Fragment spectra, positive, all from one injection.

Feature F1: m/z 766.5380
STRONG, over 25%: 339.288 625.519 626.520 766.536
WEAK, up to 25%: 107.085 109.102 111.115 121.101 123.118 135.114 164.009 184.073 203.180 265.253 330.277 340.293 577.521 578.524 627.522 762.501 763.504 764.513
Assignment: Ion formula C43H77NO8P+; adduct and structure open. Likely class: Glycerophospholipids. (p = 0.99). It comes off at 13.3 min.
Peaks:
m/z 107.085 C8H11+
m/z 109.102 C8H13+
m/z 121.101 C9H13+
m/z 123.118 C9H15+
m/z 203.180 C15H23+
m/z 265.253 C18H33O+
m/z 330.277 C22H36NO+
m/z 339.288 C21H39O3+
m/z 625.519 C41H69O4+
m/z 766.536 C43H77NO8P+ precursor

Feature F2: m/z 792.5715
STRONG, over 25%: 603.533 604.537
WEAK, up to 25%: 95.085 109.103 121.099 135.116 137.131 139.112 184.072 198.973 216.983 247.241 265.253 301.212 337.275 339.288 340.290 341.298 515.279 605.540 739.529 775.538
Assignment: phosphatidylglycerol (or its isomer BMP); PG 36:2; C42H79O10P; [M+NH4]+. It comes off at 12.8 min.
Peaks:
m/z 135.116 C10H15+
m/z 247.241 C18H31+
m/z 265.253 C18H33O+
m/z 339.288 C21H39O3+
m/z 603.533 C39H71O4+

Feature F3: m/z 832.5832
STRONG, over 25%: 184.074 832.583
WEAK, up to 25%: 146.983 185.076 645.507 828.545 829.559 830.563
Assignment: Likely formula C48H82NO8P ([M+H]+, ion C48H83NO8P+). Likely class: Glycerophospholipids. (p = 0.97). It comes off at 13.4 min.

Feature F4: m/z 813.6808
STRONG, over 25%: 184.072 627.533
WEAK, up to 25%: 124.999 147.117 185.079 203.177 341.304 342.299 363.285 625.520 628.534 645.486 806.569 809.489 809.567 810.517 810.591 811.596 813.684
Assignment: Fragments are those of a sphingomyelin. Mass fits SM 42:2;O2, C47H93N2O6P, as [M+H]+. Only the total of carbons and double bonds is known. It comes off at 12.7 min.
Peaks:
m/z 203.177 C10H23N2O2+
m/z 341.304 C21H41O3+
m/z 813.684 C47H94N2O6P+ precursor

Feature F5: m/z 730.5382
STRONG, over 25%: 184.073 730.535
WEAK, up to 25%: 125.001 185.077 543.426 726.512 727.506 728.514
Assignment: phosphatidylcholine; PC 32:2; C40H76NO8P; [M+H]+. It comes off at 13.3 min.

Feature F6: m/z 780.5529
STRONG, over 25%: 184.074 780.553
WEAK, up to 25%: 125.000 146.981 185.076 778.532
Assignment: Likely formula C44H78NO8P ([M+H]+, ion C44H79NO8P+). Likely class: Glycerophospholipids. (p = 0.98). It comes off at 13.1 min.

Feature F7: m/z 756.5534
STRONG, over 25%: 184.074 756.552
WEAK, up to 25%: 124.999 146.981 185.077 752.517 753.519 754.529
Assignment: Likely formula C42H78NO8P ([M+H]+, ion C42H79NO8P+). Likely class: Glycerophospholipids. (p = 0.98). It comes off at 13.0 min.

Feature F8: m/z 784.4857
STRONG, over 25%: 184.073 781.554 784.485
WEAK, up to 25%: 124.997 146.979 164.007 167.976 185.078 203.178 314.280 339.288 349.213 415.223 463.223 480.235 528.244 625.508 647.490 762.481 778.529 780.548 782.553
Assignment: Unassigned. It comes off at 13.3 min.

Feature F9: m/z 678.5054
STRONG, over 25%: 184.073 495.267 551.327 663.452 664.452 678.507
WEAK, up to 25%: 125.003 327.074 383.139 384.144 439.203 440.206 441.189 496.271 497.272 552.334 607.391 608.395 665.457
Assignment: PC 28:0, C36H72NO8P, [M+H]+; phosphatidylcholine by its class-specific fragments. It comes off at 12.8 min.

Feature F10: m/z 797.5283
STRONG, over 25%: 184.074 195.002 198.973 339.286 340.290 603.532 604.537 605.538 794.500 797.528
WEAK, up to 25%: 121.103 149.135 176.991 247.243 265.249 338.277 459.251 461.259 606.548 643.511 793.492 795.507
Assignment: Unknown. It comes off at 12.7 min.

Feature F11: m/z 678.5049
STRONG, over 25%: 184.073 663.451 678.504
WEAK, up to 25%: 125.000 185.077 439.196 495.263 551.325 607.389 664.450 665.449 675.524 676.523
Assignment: Level 3: PC 28:0 | C36H72NO8P | [M+H]+. It comes off at 12.9 min.

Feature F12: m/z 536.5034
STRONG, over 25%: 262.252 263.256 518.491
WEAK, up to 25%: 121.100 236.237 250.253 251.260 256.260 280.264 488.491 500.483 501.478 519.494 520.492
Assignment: Likely formula C34H65NO3 ([M+H]+, ion C34H66NO3+). Likely class: Sphingolipids. (p = 1.00). It comes off at 13.1 min.
Peaks:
m/z 250.253 C17H32N+
m/z 262.252 C18H32N+
m/z 280.264 C18H34NO+
m/z 500.483 C34H62NO+ (loss of 2 H2O)
m/z 518.491 C34H64NO2+ (loss of H2O)

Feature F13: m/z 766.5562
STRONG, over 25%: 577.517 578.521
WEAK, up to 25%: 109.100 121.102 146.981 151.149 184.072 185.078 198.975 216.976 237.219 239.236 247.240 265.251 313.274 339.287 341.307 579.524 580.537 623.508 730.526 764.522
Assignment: Ion formula C40H81NO10P+; adduct and structure open. Likely class: Glycerophospholipids. (p = 0.99). It comes off at 13.1 min.
Peaks:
m/z 109.100 C8H13+
m/z 265.251 C18H33O+
m/z 313.274 C19H37O3+
m/z 339.287 C21H39O3+
m/z 577.517 C37H69O4+

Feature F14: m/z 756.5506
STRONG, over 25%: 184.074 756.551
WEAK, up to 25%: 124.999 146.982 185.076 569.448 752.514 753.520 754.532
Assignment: Likely formula C42H78NO8P ([M+H]+, ion C42H79NO8P+). Likely class: Glycerophospholipids. (p = 0.95). It comes off at 12.9 min.

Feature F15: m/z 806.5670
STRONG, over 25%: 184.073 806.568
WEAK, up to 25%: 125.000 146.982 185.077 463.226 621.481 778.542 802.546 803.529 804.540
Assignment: Likely formula C46H80NO8P ([M+H]+, ion C46H81NO8P+). Likely class: Glycerophospholipids. (p = 0.92). It comes off at 13.6 min.

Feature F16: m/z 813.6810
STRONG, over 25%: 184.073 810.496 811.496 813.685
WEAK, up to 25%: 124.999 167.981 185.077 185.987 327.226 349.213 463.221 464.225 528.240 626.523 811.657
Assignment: SM 42:2;O2, C47H93N2O6P, [M+H]+; sphingomyelin by its class-specific fragments. It comes off at 13.4 min.

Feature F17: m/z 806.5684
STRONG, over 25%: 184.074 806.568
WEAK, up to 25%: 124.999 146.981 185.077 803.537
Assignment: Likely formula C46H80NO8P ([M+H]+, ion C46H81NO8P+). Likely class: Glycerophospholipids. (p = 0.91). It comes off at 13.1 min.

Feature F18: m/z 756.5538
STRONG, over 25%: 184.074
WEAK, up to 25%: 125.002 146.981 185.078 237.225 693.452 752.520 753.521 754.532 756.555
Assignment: Likely formula C42H78NO8P ([M+H]+, ion C42H79NO8P+). Likely class: Glycerophospholipids. (p = 0.94). It comes off at 12.8 min.

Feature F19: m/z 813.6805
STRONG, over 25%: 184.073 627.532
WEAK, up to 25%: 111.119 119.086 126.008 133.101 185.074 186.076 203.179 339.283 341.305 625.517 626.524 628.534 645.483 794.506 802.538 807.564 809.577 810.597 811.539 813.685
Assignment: Level 3: SM 42:2;O2 | C47H93N2O6P | [M+H]+. It comes off at 12.7 min.
Peaks:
m/z 133.101 C10H13+
m/z 203.179 C15H23+
m/z 341.305 C21H41O3+
m/z 626.524 C37H73NO4P+
m/z 813.685 C47H94N2O6P+ precursor

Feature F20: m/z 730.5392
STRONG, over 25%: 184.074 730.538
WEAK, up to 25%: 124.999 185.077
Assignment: Likely formula C40H76NO8P ([M+H]+, ion C40H77NO8P+). Likely class: Glycerophospholipids. (p = 0.94). It comes off at 12.7 min.

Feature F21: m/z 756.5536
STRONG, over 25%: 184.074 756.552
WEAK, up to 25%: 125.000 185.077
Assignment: Lipid: PC 34:3 (C42H78NO8P, [M+H]+). It comes off at 13.5 min.

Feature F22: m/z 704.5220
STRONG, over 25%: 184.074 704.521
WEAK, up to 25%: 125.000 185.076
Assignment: Likely formula C38H74NO8P ([M+H]+, ion C38H75NO8P+). Likely class: Glycerophospholipids. (p = 1.00). It comes off at 12.8 min.

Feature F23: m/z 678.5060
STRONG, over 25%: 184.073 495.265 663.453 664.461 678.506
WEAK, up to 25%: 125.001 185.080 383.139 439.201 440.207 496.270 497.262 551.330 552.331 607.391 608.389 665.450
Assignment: Fragments are those of a phosphatidylcholine. Mass fits PC 28:0, C36H72NO8P, as [M+H]+. It comes off at 12.8 min.

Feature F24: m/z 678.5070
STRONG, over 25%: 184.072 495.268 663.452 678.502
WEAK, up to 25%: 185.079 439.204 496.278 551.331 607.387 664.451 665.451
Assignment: PC 28:0, C36H72NO8P, [M+H]+; phosphatidylcholine by its class-specific fragments. It comes off at 12.8 min.

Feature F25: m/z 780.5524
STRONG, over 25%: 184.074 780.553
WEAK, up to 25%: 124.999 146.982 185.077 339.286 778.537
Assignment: Likely formula C44H78NO8P ([M+H]+, ion C44H79NO8P+). Likely class: Glycerophospholipids. (p = 0.98). It comes off at 13.2 min.

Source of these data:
Species: Homo sapiens
Instrument: maXis
Clinical group: cystic fibrosis
Material: lung tissue
Extract: ethyl acetate:methanol:water 2:2:1
Project: Cystic Fibrosis Human lung tissue
MassIVE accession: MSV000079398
